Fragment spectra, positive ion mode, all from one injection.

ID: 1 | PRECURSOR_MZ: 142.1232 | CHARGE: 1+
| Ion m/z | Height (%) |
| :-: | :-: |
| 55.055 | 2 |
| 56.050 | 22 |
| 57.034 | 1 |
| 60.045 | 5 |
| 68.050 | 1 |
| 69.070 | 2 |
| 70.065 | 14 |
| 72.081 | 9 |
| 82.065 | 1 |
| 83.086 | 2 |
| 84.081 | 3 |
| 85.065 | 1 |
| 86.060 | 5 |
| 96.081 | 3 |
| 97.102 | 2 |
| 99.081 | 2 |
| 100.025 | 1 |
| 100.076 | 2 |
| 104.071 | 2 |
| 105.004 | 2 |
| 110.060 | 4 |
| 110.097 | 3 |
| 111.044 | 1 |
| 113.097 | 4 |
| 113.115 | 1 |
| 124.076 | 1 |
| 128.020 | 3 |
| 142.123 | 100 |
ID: Ion formula C8H16NO+; adduct and structure open. Retention time: 13.2 min.
Peak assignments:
  142.123 C8H16NO+ precursor
  113.097 C7H13O+
  110.097 C7H12N+
  100.076 C5H10NO+
  99.081 C6H11O+
  97.102 C7H13+
  96.081 C6H10N+
  86.060 C4H8NO+
  85.065 C5H9O+
  84.081 C5H10N+
  83.086 C6H11+
  82.065 C5H8N+
  72.081 C4H10N+
  70.065 C4H8N+
  69.070 C5H9+
  68.050 C4H6N+
  60.045 C2H6NO+
  57.034 C3H5O+
  56.050 C3H6N+
  55.055 C4H7+

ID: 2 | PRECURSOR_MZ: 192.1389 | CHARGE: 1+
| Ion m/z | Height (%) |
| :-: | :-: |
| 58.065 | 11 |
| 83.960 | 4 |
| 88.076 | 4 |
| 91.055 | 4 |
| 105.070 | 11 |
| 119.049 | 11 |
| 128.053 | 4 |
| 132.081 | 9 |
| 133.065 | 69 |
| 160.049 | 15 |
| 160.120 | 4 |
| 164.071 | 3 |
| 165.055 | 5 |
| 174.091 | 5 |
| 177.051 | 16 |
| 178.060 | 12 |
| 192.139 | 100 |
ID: Ion formula C12H18NO+; adduct and structure open. Retention time: 13.3 min.
Peak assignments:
  192.139 C12H18NO+ precursor
  133.065 C9H9O+
  132.081 C9H10N+
  119.049 C8H7O+
  105.070 C8H9+
  91.055 C7H7+
  88.076 C4H10NO+
  58.065 C3H8N+

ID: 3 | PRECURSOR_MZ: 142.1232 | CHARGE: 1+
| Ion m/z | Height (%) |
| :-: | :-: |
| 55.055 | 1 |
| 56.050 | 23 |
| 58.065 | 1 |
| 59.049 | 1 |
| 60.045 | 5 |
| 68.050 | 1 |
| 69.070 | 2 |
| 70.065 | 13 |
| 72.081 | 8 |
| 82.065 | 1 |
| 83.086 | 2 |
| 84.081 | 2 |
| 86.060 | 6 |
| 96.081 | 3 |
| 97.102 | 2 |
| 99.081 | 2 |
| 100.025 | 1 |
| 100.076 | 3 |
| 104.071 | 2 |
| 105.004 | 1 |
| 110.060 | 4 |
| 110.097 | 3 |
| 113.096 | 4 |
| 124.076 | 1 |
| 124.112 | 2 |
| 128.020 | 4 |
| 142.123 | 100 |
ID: Ion formula C8H16NO+; adduct and structure open. Retention time: 13.3 min.
Peak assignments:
  142.123 C8H16NO+ precursor
  124.112 C8H14N+
  113.096 C7H13O+
  110.097 C7H12N+
  100.076 C5H10NO+
  99.081 C6H11O+
  97.102 C7H13+
  96.081 C6H10N+
  86.060 C4H8NO+
  84.081 C5H10N+
  83.086 C6H11+
  82.065 C5H8N+
  72.081 C4H10N+
  70.065 C4H8N+
  69.070 C5H9+
  68.050 C4H6N+
  60.045 C2H6NO+
  59.049 C3H7O+
  58.065 C3H8N+
  56.050 C3H6N+
  55.055 C4H7+

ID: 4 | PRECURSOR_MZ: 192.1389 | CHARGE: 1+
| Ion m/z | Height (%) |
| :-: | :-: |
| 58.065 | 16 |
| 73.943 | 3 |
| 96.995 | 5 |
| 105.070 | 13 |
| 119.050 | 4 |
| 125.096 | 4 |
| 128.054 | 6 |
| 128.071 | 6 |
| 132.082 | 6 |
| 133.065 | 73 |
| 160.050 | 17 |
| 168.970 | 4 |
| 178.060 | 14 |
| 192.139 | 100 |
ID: Ion formula C12H18NO+; adduct and structure open. Retention time: 13.3 min.
Peak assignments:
  192.139 C12H18NO+ precursor
  133.065 C9H9O+
  132.082 C9H10N+
  125.096 C8H13O+
  119.050 C8H7O+
  105.070 C8H9+
  58.065 C3H8N+

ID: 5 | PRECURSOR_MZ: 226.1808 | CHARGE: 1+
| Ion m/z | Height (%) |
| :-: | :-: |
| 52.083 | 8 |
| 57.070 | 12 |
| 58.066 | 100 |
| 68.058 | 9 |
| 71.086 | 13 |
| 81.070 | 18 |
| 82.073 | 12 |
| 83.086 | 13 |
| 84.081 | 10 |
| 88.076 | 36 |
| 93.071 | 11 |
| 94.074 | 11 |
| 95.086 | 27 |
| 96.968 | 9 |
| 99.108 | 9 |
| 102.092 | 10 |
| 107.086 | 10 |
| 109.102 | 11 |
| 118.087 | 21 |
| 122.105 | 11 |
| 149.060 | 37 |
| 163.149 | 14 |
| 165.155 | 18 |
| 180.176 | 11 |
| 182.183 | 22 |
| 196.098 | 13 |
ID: Ion formula C13H24NO2+; adduct and structure open. Retention time: 13.3 min.
Peak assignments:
  180.176 C12H22N+
  163.149 C12H19+
  118.087 C5H12NO2+
  109.102 C8H13+
  107.086 C8H11+
  102.092 C5H12NO+
  95.086 C7H11+
  93.071 C7H9+
  88.076 C4H10NO+
  84.081 C5H10N+
  83.086 C6H11+
  81.070 C6H9+
  71.086 C5H11+
  58.066 C3H8N+
  57.070 C4H9+

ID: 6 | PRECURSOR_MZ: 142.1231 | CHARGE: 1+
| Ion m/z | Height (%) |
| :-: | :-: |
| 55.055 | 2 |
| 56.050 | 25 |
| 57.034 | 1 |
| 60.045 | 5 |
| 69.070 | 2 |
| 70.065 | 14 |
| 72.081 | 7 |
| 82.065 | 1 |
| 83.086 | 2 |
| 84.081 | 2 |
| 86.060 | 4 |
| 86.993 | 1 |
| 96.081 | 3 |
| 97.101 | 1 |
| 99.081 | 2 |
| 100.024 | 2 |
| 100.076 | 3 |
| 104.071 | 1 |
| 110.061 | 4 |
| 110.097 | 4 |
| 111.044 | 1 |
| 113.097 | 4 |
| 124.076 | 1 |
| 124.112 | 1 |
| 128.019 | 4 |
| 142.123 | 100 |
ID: Ion formula C8H16NO+; adduct and structure open. Retention time: 13.4 min.
Peak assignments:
  142.123 C8H16NO+ precursor
  124.112 C8H14N+
  113.097 C7H13O+
  110.097 C7H12N+
  100.076 C5H10NO+
  99.081 C6H11O+
  97.101 C7H13+
  96.081 C6H10N+
  86.060 C4H8NO+
  84.081 C5H10N+
  83.086 C6H11+
  82.065 C5H8N+
  72.081 C4H10N+
  70.065 C4H8N+
  69.070 C5H9+
  60.045 C2H6NO+
  57.034 C3H5O+
  56.050 C3H6N+
  55.055 C4H7+

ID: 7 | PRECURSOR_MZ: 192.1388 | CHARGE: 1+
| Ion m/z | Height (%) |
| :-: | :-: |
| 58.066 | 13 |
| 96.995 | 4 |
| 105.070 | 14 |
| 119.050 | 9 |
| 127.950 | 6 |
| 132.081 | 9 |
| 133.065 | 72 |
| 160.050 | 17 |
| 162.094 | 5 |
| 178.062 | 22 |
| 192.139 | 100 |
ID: Ion formula C12H18NO+; adduct and structure open. Retention time: 13.4 min.
Peak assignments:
  192.139 C12H18NO+ precursor
  133.065 C9H9O+
  132.081 C9H10N+
  119.050 C8H7O+
  105.070 C8H9+
  58.066 C3H8N+

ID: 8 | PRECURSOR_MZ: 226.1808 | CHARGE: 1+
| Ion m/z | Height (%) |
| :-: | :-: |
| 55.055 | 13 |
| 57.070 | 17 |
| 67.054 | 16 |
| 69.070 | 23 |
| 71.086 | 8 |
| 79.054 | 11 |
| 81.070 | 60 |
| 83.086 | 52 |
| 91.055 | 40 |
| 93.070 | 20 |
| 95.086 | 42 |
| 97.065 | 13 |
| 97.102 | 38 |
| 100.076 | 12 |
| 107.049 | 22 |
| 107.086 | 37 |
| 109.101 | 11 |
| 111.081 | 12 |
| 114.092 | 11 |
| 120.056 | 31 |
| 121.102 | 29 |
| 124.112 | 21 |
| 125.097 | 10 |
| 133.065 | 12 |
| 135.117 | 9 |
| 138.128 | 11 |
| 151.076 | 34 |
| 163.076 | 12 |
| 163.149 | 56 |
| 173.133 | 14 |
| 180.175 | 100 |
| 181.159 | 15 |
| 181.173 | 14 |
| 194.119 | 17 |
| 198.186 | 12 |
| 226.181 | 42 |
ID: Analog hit: FA 13:1;O2 | [M+H-H2O]+ | delta -0.9840 | +HN -O. Ion formula C13H24NO2+. Treat the relationship as a lead only. Retention time: 13.4 min.
Peak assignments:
  226.181 C13H24NO2+ precursor
  181.159 C12H21O+
  180.175 C12H22N+
  163.149 C12H19+
  138.128 C9H16N+
  135.117 C10H15+
  125.097 C8H13O+
  124.112 C8H14N+
  121.102 C9H13+
  114.092 C6H12NO+
  111.081 C7H11O+
  109.101 C8H13+
  107.086 C8H11+
  100.076 C5H10NO+
  97.102 C7H13+
  97.065 C6H9O+
  95.086 C7H11+
  93.070 C7H9+
  83.086 C6H11+
  81.070 C6H9+
  79.054 C6H7+
  71.086 C5H11+
  69.070 C5H9+
  67.054 C5H7+
  57.070 C4H9+
  55.055 C4H7+

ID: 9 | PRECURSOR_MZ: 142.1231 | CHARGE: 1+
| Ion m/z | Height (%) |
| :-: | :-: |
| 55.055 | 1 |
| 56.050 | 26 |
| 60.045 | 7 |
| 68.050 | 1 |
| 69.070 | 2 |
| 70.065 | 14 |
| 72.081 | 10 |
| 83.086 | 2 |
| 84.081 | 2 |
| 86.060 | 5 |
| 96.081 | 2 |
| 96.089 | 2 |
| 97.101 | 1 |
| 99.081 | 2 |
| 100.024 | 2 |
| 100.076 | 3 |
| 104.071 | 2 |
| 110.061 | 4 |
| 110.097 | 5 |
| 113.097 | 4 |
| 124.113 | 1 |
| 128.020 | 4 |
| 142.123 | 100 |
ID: Ion formula C8H16NO+; adduct and structure open. Retention time: 13.4 min.
Peak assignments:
  142.123 C8H16NO+ precursor
  124.113 C8H14N+
  113.097 C7H13O+
  110.097 C7H12N+
  100.076 C5H10NO+
  99.081 C6H11O+
  97.101 C7H13+
  96.081 C6H10N+
  86.060 C4H8NO+
  84.081 C5H10N+
  83.086 C6H11+
  72.081 C4H10N+
  70.065 C4H8N+
  69.070 C5H9+
  68.050 C4H6N+
  60.045 C2H6NO+
  56.050 C3H6N+
  55.055 C4H7+

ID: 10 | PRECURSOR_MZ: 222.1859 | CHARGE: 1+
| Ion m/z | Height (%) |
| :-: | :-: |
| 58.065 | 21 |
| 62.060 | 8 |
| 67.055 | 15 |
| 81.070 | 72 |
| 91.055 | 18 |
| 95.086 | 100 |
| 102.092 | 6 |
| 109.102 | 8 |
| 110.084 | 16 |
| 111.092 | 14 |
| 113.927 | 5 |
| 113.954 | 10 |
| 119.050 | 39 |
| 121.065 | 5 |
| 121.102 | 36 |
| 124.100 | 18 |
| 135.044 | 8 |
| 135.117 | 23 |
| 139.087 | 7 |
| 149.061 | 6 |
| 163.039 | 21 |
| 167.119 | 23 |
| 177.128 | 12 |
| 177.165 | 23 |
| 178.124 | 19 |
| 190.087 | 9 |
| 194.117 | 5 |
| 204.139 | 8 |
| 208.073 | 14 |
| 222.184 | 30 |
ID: Ion formula C14H24NO+; adduct and structure open. Retention time: 13.4 min.
Peak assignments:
  222.184 C14H24NO+ precursor
  178.124 C11H16NO+
  177.165 C13H21+
  177.128 C12H17O+
  135.117 C10H15+
  121.102 C9H13+
  121.065 C8H9O+
  119.050 C8H7O+
  109.102 C8H13+
  102.092 C5H12NO+
  95.086 C7H11+
  91.055 C7H7+
  81.070 C6H9+
  67.055 C5H7+
  62.060 C2H8NO+
  58.065 C3H8N+

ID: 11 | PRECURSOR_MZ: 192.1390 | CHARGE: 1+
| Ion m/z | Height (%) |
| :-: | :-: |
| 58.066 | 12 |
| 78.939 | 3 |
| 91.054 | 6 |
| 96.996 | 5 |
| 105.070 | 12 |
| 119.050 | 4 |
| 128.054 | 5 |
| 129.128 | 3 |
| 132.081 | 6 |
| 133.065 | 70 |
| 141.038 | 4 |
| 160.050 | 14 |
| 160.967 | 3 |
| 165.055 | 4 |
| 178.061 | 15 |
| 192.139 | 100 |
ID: Ion formula C12H18NO+; adduct and structure open. Retention time: 13.4 min.
Peak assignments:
  192.139 C12H18NO+ precursor
  133.065 C9H9O+
  132.081 C9H10N+
  119.050 C8H7O+
  105.070 C8H9+
  91.054 C7H7+
  58.066 C3H8N+

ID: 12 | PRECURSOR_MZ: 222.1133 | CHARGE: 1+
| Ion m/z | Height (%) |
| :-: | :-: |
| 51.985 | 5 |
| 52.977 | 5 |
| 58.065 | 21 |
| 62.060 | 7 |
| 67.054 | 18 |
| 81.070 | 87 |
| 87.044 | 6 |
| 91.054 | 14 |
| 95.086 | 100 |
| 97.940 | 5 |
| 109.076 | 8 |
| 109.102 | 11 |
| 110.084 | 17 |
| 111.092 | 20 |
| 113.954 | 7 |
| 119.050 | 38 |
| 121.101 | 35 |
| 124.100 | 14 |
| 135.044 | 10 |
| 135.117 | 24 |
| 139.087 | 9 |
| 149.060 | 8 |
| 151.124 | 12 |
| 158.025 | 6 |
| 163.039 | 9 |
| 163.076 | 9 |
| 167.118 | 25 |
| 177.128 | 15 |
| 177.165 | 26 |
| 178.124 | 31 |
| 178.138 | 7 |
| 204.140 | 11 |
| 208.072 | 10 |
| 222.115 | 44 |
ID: Ion formula C12H16NO3+; adduct and structure open. Retention time: 13.4 min.
Peak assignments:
  222.115 C12H16NO3+ precursor
  178.124 C11H16NO+
  163.076 C10H11O2+
  163.039 C9H7O3+
  149.060 C9H9O2+
  135.117 C10H15+
  135.044 C8H7O2+
  121.101 C9H13+
  119.050 C8H7O+
  109.102 C8H13+
  95.086 C7H11+
  91.054 C7H7+
  87.044 C4H7O2+
  81.070 C6H9+
  67.054 C5H7+
  62.060 C2H8NO+
  58.065 C3H8N+

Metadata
Instrument: Q Exactive
Preparation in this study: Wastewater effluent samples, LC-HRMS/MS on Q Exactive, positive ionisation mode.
Material: wastewater effluent
Method: positive mode LC-MS/MS Q Exactive
Data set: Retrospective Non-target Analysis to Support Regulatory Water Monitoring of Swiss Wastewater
Keywords: wastewater, wastewater effluent
